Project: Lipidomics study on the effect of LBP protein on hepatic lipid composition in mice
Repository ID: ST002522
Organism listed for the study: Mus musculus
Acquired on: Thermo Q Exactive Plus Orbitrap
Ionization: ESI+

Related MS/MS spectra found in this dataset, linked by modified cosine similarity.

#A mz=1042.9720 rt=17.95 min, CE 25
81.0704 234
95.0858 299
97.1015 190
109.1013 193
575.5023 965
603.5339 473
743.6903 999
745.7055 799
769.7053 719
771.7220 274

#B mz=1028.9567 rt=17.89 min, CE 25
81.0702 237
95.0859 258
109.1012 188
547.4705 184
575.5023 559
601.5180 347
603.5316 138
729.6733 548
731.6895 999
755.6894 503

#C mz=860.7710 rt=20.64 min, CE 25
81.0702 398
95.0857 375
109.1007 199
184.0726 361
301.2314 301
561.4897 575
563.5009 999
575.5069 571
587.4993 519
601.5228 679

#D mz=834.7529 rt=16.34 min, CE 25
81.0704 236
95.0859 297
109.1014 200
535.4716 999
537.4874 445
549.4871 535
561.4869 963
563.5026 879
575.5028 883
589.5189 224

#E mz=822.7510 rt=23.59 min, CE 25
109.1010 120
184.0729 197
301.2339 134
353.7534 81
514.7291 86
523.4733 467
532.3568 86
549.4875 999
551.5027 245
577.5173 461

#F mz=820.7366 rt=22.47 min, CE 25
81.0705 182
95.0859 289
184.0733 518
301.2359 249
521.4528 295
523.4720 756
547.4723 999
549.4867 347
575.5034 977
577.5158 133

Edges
A vs D: delta m/z 208.2191, +C15H28
A vs B: delta m/z 14.0153, +CH2
C vs D: delta m/z 26.0181, +C2H2
C vs F: delta m/z 40.0345, +C3H4
E vs F: delta m/z 2.0144, +H2

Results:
A: Tentative composition C67H128NO6+.
D: [M+NH4]+ of TG 49:2, C52H96O6 (rule-based lipid annotation).
B: Composition C66H126NO6+; not identified further. Class: Glycerolipids.
C: triacylglycerol; TG 51:3; C54H98O6; [M+NH4]+.
F: Level 3: TG 48:2 | C51H94O6 | [M+NH4]+.
E: [M+NH4]+ of TG 48:1, C51H96O6 (rule-based lipid annotation).
